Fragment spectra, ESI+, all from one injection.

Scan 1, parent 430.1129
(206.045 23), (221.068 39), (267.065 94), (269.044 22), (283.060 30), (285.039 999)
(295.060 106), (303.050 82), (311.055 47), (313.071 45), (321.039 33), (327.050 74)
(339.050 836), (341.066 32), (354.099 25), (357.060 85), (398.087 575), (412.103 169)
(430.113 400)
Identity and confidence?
Ion formula C21H20NO9+; adduct and structure open. Class: Depsides and depsidones. Confidence 0.98. RT = 4.9 min.
Assigned peaks: 267.065 C16H11O4+ | 285.039 C15H9O6+ | 295.060 C17H11O5+ | 303.050 C15H11O7+ | 311.055 C17H11O6+ | 313.071 C17H13O6+ | 327.050 C17H11O7+ | 339.050 C18H11O7+ | 357.060 C18H13O8+ | 398.087 C20H16NO8+ | 412.103 C21H18NO8+ | 430.113 precursor

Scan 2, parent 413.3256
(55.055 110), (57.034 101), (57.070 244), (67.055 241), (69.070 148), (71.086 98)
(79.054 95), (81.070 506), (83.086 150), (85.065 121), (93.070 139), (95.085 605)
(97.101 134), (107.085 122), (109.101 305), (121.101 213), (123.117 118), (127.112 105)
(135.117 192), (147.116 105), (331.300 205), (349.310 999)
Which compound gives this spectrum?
Ion C24H45O5+, likely [M+H]+ of C24H44O5; structure open. Class: Fatty Acyls. Confidence 0.80. RT = 4.9 min.
Assigned peaks: 55.055 C4H7+ | 57.034 C3H5O+ | 57.070 C4H9+ | 67.055 C5H7+ | 69.070 C5H9+ | 71.086 C5H11+ | 79.054 C6H7+ | 81.070 C6H9+ | 83.086 C6H11+ | 85.065 C5H9O+ | 93.070 C7H9+ | 95.085 C7H11+ | 97.101 C7H13+ | 107.085 C8H11+ | 109.101 C8H13+ | 123.117 C9H15+ | 127.112 C8H15O+ | 331.300 C23H39O+ | 349.310 C23H41O2+

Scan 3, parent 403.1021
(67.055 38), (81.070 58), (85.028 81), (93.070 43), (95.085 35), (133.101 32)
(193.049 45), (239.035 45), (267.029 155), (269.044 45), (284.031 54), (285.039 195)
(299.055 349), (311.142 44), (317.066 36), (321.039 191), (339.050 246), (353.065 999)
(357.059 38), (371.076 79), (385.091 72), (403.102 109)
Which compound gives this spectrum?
Ion formula C20H19O9+; adduct and structure open. Confidence 1.00. RT = 5.0 min.
Assigned peaks: 81.070 C6H9+ | 85.028 C4H5O2+ | 93.070 C7H9+ | 193.049 C10H9O4+ | 269.044 C15H9O5+ | 285.039 C15H9O6+ | 299.055 C16H11O6+ | 339.050 C18H11O7+ | 353.065 C19H13O7+ | 371.076 C19H15O8+ | 385.091 C20H17O8+ | 403.102 precursor

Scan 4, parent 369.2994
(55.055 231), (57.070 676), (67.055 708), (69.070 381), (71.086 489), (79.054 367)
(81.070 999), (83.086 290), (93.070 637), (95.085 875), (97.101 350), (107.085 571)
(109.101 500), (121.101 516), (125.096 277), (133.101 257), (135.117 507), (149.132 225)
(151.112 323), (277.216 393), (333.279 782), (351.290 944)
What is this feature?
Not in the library, but it fragments like FA 18:1;O2 offset by +54.0470 = +C4H6. So [M+H]+ of C22H40O4. Treat the relationship as a lead only. RT = 5.0 min.
Assigned peaks: 55.055 C4H7+ | 57.070 C4H9+ | 67.055 C5H7+ | 69.070 C5H9+ | 71.086 C5H11+ | 79.054 C6H7+ | 81.070 C6H9+ | 83.086 C6H11+ | 93.070 C7H9+ | 95.085 C7H11+ | 97.101 C7H13+ | 107.085 C8H11+ | 109.101 C8H13+ | 125.096 C8H13O+ | 149.132 C11H17+ | 151.112 C10H15O+ | 333.279 C22H37O2+

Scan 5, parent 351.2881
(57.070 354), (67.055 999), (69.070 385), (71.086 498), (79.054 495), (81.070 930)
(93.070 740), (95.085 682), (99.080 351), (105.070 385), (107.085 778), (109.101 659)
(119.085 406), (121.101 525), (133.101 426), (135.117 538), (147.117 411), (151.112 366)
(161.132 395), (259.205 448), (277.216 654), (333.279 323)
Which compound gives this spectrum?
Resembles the [M+H]+ spectrum of FA 18:3;O (m/z 295.2268); the precursor differs by +C4H8. So [M+H]+ of C22H38O3. Most simply C4H8 more (longer chain), position undetermined. The formula is firmer than the structure. May be an in-source fragment of scan 4. RT = 5.0 min.
Assigned peaks: 57.070 C4H9+ | 67.055 C5H7+ | 69.070 C5H9+ | 71.086 C5H11+ | 79.054 C6H7+ | 81.070 C6H9+ | 93.070 C7H9+ | 95.085 C7H11+ | 99.080 C6H11O+ | 105.070 C8H9+ | 107.085 C8H11+ | 109.101 C8H13+ | 119.085 C9H11+ | 151.112 C10H15O+ | 161.132 C12H17+ | 277.216 C18H29O2+ | 333.279 C22H37O2+

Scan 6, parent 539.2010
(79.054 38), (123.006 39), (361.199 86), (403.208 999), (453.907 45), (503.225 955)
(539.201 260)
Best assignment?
Ion C25H37ClNaO9+, likely [M+Na]+ of C25H37ClO9; structure open. Confidence 0.94. RT = 5.0 min.
Assigned peaks: 361.199 C19H30NaO5+ | 403.208 C21H32NaO6+ | 503.225 C25H36NaO9+ | 539.201 precursor

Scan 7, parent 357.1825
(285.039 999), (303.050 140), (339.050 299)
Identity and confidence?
Not annotated. RT = 5.0 min

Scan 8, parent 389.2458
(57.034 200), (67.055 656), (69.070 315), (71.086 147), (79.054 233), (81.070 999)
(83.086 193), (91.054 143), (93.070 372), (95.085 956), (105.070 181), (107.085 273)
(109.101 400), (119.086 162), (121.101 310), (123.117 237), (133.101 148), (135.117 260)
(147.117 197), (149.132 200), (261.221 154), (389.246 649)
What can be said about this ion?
Formula C22H38O3 ([M+K]+), rings plus double bonds: 4. No structure assigned. RT = 5.1 min.
Assigned peaks: 57.034 C3H5O+ | 67.055 C5H7+ | 69.070 C5H9+ | 71.086 C5H11+ | 79.054 C6H7+ | 81.070 C6H9+ | 83.086 C6H11+ | 91.054 C7H7+ | 93.070 C7H9+ | 95.085 C7H11+ | 105.070 C8H9+ | 107.085 C8H11+ | 109.101 C8H13+ | 119.086 C9H11+ | 123.117 C9H15+ | 149.132 C11H17+ | 261.221 C18H29O+ | 389.246 precursor

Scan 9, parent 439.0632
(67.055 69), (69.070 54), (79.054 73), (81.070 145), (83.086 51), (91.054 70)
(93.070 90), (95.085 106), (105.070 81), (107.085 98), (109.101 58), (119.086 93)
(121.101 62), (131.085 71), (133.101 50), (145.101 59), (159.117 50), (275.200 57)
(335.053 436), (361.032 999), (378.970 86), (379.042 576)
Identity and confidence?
Ion C20H16NaO10+, likely [M+Na]+ of C20H16O10; structure open. Confidence 0.96. RT = 5.1 min.
Assigned peaks: 67.055 C5H7+ | 69.070 C5H9+ | 79.054 C6H7+ | 81.070 C6H9+ | 91.054 C7H7+ | 93.070 C7H9+ | 105.070 C8H9+ | 107.085 C8H11+ | 119.086 C9H11+ | 131.085 C10H11+ | 335.053 C17H12NaO6+ | 361.032 C18H10NaO7+ | 379.042 C18H12NaO8+

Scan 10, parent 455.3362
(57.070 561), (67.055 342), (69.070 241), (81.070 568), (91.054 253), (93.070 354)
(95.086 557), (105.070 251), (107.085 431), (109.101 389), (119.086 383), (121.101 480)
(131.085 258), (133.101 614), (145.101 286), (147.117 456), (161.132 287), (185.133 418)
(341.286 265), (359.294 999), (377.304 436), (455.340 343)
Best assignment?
Best formula C26H46O6 as [M+H]+; not identified further. RT = 5.1 min.
Assigned peaks: 57.070 C4H9+ | 67.055 C5H7+ | 69.070 C5H9+ | 81.070 C6H9+ | 91.054 C7H7+ | 93.070 C7H9+ | 95.086 C7H11+ | 105.070 C8H9+ | 107.085 C8H11+ | 109.101 C8H13+ | 119.086 C9H11+ | 131.085 C10H11+ | 145.101 C11H13+ | 161.132 C12H17+ | 185.133 C14H17+ | 359.294 C24H39O2+ | 377.304 C24H41O3+ | 455.340 precursor

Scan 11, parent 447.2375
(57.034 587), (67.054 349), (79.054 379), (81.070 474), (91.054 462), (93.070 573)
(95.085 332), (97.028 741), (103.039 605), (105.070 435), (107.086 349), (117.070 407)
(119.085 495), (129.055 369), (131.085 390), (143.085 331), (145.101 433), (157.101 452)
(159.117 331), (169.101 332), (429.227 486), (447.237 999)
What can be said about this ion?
Ion formula C25H35O7+; adduct and structure open. Confidence 1.00. RT = 5.1 min.
Assigned peaks: 57.034 C3H5O+ | 67.054 C5H7+ | 79.054 C6H7+ | 81.070 C6H9+ | 91.054 C7H7+ | 93.070 C7H9+ | 95.085 C7H11+ | 97.028 C5H5O2+ | 103.039 C4H7O3+ | 105.070 C8H9+ | 107.086 C8H11+ | 117.070 C9H9+ | 119.085 C9H11+ | 129.055 C6H9O3+ | 131.085 C10H11+ | 143.085 C11H11+ | 145.101 C11H13+ | 157.101 C12H13+ | 159.117 C12H15+ | 169.101 C13H13+ | 429.227 C25H33O6+ | 447.237 precursor

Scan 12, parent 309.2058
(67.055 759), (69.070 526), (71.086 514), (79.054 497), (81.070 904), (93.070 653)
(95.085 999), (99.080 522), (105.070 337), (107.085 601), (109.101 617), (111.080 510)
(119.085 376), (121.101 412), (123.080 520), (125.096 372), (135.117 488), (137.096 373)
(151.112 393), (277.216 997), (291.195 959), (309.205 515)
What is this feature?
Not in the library, but it fragments like FA 18:3;O offset by +13.9793 = +O -H2. So [M+H]+ of C18H28O4. Reads as CH2 oxidized to a carbonyl. The scaffold is a hypothesis. RT = 5.2 min.
Assigned peaks: 67.055 C5H7+ | 69.070 C5H9+ | 71.086 C5H11+ | 79.054 C6H7+ | 81.070 C6H9+ | 93.070 C7H9+ | 95.085 C7H11+ | 99.080 C6H11O+ | 105.070 C8H9+ | 107.085 C8H11+ | 109.101 C8H13+ | 111.080 C7H11O+ | 119.085 C9H11+ | 123.080 C8H11O+ | 125.096 C8H13O+ | 137.096 C9H13O+ | 151.112 C10H15O+ | 291.195 C18H27O3+ | 309.205 precursor

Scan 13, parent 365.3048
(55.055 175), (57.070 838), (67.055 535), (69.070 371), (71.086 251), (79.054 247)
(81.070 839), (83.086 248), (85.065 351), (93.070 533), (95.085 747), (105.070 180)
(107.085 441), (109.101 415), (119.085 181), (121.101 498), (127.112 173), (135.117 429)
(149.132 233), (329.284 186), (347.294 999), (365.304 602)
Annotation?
Level 3: related to the [M+H-H2O]+ ion of 8-hydroxy-8-(3-octyloxiran-2-yl)octanoic acid, CCCCCCCCC1OC1C(O)CCCCCCC(=O)O, with +C5H8 (+68.0626 Da). That gives C23H41O3+. The link is tentative. RT = 5.2 min.
Assigned peaks: 55.055 C4H7+ | 57.070 C4H9+ | 67.055 C5H7+ | 69.070 C5H9+ | 71.086 C5H11+ | 79.054 C6H7+ | 81.070 C6H9+ | 83.086 C6H11+ | 85.065 C5H9O+ | 93.070 C7H9+ | 95.085 C7H11+ | 105.070 C8H9+ | 107.085 C8H11+ | 109.101 C8H13+ | 119.085 C9H11+ | 149.132 C11H17+ | 329.284 C23H37O+ | 347.294 C23H39O2+ | 365.304 precursor

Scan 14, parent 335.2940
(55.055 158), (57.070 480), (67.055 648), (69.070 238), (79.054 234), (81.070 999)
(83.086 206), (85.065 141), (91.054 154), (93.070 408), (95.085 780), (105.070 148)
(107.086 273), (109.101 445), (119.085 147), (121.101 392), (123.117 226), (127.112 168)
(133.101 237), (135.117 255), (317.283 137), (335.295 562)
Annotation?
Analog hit: FA 20:2;O | [M+H-H2O]+ | delta +28.0313 | +C2H4. That gives C22H39O2+. Likely change: C2H4 more (chain two carbons longer, or two methyls). The formula is firmer than the structure. RT = 5.3 min.
Assigned peaks: 55.055 C4H7+ | 57.070 C4H9+ | 67.055 C5H7+ | 69.070 C5H9+ | 79.054 C6H7+ | 81.070 C6H9+ | 83.086 C6H11+ | 85.065 C5H9O+ | 91.054 C7H7+ | 93.070 C7H9+ | 95.085 C7H11+ | 105.070 C8H9+ | 107.086 C8H11+ | 109.101 C8H13+ | 119.085 C9H11+ | 123.117 C9H15+ | 127.112 C8H15O+ | 317.283 C22H37O+ | 335.295 precursor

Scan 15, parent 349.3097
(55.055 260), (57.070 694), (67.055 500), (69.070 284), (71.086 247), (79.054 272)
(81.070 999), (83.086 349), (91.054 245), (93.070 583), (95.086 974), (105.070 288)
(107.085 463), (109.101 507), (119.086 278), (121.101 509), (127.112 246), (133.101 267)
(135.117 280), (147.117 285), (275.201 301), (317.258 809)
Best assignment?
Ion formula C23H41O2+; adduct and structure open. Confidence 1.00. RT = 5.4 min.
Assigned peaks: 55.055 C4H7+ | 57.070 C4H9+ | 67.055 C5H7+ | 69.070 C5H9+ | 71.086 C5H11+ | 79.054 C6H7+ | 81.070 C6H9+ | 83.086 C6H11+ | 91.054 C7H7+ | 93.070 C7H9+ | 95.086 C7H11+ | 105.070 C8H9+ | 107.085 C8H11+ | 109.101 C8H13+ | 119.086 C9H11+ | 127.112 C8H15O+

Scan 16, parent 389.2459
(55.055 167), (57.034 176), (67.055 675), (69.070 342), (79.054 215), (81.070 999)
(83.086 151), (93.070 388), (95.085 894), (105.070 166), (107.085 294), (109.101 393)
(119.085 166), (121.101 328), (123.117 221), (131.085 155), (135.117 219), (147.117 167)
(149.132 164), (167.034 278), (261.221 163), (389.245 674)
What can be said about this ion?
Formula only (level 4): C22H38O3, [M+K]+. RT = 5.5 min.
Assigned peaks: 55.055 C4H7+ | 57.034 C3H5O+ | 67.055 C5H7+ | 69.070 C5H9+ | 79.054 C6H7+ | 81.070 C6H9+ | 83.086 C6H11+ | 93.070 C7H9+ | 95.085 C7H11+ | 105.070 C8H9+ | 107.085 C8H11+ | 109.101 C8H13+ | 119.085 C9H11+ | 123.117 C9H15+ | 131.085 C10H11+ | 149.132 C11H17+ | 261.221 C18H29O+ | 389.245 precursor

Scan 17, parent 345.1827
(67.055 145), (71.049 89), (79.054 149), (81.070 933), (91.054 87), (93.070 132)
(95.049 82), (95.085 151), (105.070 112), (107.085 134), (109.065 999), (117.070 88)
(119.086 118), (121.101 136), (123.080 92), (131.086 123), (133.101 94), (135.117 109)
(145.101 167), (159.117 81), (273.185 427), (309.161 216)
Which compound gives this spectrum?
Formula only (level 4): ion C18H30ClO4+; adduct uncertain. RT = 5.6 min.
Assigned peaks: 67.055 C5H7+ | 71.049 C4H7O+ | 79.054 C6H7+ | 81.070 C6H9+ | 91.054 C7H7+ | 93.070 C7H9+ | 95.049 C6H7O+ | 95.085 C7H11+ | 105.070 C8H9+ | 107.085 C8H11+ | 109.065 C7H9O+ | 117.070 C9H9+ | 119.086 C9H11+ | 123.080 C8H11O+ | 131.086 C10H11+ | 145.101 C11H13+ | 159.117 C12H15+ | 273.185 C18H25O2+ | 309.161 C18H26ClO2+

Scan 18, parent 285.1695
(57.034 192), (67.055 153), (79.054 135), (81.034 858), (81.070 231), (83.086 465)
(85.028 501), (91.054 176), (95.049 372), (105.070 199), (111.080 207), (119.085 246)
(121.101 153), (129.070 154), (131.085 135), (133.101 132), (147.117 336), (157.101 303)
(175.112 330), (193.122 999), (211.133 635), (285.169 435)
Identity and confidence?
Ion formula C15H25O5+; adduct and structure open. Class: Fatty Acyls. Confidence 1.00. RT = 5.7 min.
Assigned peaks: 57.034 C3H5O+ | 67.055 C5H7+ | 79.054 C6H7+ | 81.034 C5H5O+ | 81.070 C6H9+ | 83.086 C6H11+ | 85.028 C4H5O2+ | 91.054 C7H7+ | 95.049 C6H7O+ | 105.070 C8H9+ | 111.080 C7H11O+ | 119.085 C9H11+ | 129.070 C10H9+ | 131.085 C10H11+ | 157.101 C12H13+ | 175.112 C12H15O+ | 193.122 C12H17O2+ | 211.133 C12H19O3+ | 285.169 precursor

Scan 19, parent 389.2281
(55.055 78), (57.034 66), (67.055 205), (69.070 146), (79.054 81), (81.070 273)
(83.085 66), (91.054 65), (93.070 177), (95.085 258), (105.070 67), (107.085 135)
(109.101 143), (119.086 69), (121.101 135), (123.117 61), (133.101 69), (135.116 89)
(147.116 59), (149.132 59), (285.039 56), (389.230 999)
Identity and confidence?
Ion C21H34NaO5+, likely [M+Na]+ of C21H34O5; structure open. Confidence 0.89. RT = 5.7 min.
Assigned peaks: 55.055 C4H7+ | 57.034 C3H5O+ | 67.055 C5H7+ | 69.070 C5H9+ | 79.054 C6H7+ | 81.070 C6H9+ | 83.085 C6H11+ | 91.054 C7H7+ | 93.070 C7H9+ | 95.085 C7H11+ | 105.070 C8H9+ | 107.085 C8H11+ | 109.101 C8H13+ | 119.086 C9H11+ | 123.117 C9H15+ | 149.132 C11H17+ | 389.230 precursor

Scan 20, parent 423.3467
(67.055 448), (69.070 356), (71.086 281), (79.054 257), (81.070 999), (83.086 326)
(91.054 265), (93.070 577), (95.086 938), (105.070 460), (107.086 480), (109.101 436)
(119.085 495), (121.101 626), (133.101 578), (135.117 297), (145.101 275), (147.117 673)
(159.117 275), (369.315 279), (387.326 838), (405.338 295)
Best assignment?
Ion formula C26H47O4+; adduct and structure open. Confidence 0.93. RT = 5.7 min.
Assigned peaks: 67.055 C5H7+ | 69.070 C5H9+ | 71.086 C5H11+ | 79.054 C6H7+ | 81.070 C6H9+ | 83.086 C6H11+ | 91.054 C7H7+ | 93.070 C7H9+ | 95.086 C7H11+ | 105.070 C8H9+ | 107.086 C8H11+ | 109.101 C8H13+ | 119.085 C9H11+ | 145.101 C11H13+ | 159.117 C12H15+ | 369.315 C26H41O+ | 387.326 C26H43O2+

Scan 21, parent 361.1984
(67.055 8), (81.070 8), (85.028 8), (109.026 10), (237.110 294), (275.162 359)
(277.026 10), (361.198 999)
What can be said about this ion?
Ion C19H30NaO5+, likely [M+Na]+ of C19H30O5; structure open. Confidence 0.97. RT = 5.8 min.
Assigned peaks: 237.110 C11H18NaO4+ | 275.162 C15H24NaO3+ | 361.198 precursor

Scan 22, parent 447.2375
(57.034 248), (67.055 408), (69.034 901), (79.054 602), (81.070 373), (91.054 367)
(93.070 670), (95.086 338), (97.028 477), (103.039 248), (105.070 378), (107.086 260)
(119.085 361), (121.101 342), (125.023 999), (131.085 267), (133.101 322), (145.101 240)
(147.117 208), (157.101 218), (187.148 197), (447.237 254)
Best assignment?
Ion formula C25H35O7+; adduct and structure open. Confidence 1.00. RT = 5.9 min.
Assigned peaks: 57.034 C3H5O+ | 67.055 C5H7+ | 69.034 C4H5O+ | 79.054 C6H7+ | 81.070 C6H9+ | 91.054 C7H7+ | 93.070 C7H9+ | 95.086 C7H11+ | 97.028 C5H5O2+ | 103.039 C4H7O3+ | 105.070 C8H9+ | 107.086 C8H11+ | 119.085 C9H11+ | 125.023 C6H5O3+ | 131.085 C10H11+ | 145.101 C11H13+ | 157.101 C12H13+ | 187.148 C14H19+ | 447.237 precursor

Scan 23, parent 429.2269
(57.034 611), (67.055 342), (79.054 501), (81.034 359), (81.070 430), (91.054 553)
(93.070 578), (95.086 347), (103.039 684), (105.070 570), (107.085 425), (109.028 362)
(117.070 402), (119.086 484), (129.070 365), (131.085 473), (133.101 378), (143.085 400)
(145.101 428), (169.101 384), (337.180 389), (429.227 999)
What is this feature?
Ion formula C25H33O6+; adduct and structure open. Confidence 0.98. RT = 5.9 min.
Assigned peaks: 57.034 C3H5O+ | 67.055 C5H7+ | 79.054 C6H7+ | 81.034 C5H5O+ | 81.070 C6H9+ | 91.054 C7H7+ | 93.070 C7H9+ | 95.086 C7H11+ | 103.039 C4H7O3+ | 105.070 C8H9+ | 107.085 C8H11+ | 109.028 C6H5O2+ | 117.070 C9H9+ | 119.086 C9H11+ | 129.070 C10H9+ | 131.085 C10H11+ | 143.085 C11H11+ | 145.101 C11H13+ | 169.101 C13H13+ | 337.180 C22H25O3+ | 429.227 precursor

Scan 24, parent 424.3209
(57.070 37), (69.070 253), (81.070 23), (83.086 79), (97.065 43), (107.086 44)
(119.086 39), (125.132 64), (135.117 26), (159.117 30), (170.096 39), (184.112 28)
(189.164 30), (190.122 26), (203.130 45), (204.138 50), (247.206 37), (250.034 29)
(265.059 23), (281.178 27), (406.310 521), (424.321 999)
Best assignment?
Ion formula C28H42NO2+; adduct and structure open. Confidence 0.99. RT = 5.9 min.
Assigned peaks: 57.070 C4H9+ | 69.070 C5H9+ | 81.070 C6H9+ | 83.086 C6H11+ | 97.065 C6H9O+ | 107.086 C8H11+ | 119.086 C9H11+ | 125.132 C9H17+ | 159.117 C12H15+ | 170.096 C12H12N+ | 184.112 C13H14N+ | 189.164 C14H21+ | 190.122 C12H16NO+ | 204.138 C13H18NO+ | 247.206 C17H27O+ | 406.310 C28H40NO+ | 424.321 precursor

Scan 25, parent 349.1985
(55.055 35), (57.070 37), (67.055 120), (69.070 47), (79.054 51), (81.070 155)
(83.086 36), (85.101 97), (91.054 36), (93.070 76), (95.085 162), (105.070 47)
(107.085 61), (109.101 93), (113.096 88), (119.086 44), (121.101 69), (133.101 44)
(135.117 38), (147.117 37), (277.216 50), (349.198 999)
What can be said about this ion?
Ion formula C18H30NaO5+; adduct and structure open. Another ion of the same compound would help confirm this. Confidence 0.98. RT = 6.0 min.
Assigned peaks: 55.055 C4H7+ | 57.070 C4H9+ | 67.055 C5H7+ | 69.070 C5H9+ | 79.054 C6H7+ | 81.070 C6H9+ | 83.086 C6H11+ | 85.101 C6H13+ | 91.054 C7H7+ | 93.070 C7H9+ | 95.085 C7H11+ | 105.070 C8H9+ | 107.085 C8H11+ | 109.101 C8H13+ | 113.096 C7H13O+ | 119.086 C9H11+ | 349.198 precursor

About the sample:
Source given for the study: environmental samples
Instrument: Q Exactive
Method: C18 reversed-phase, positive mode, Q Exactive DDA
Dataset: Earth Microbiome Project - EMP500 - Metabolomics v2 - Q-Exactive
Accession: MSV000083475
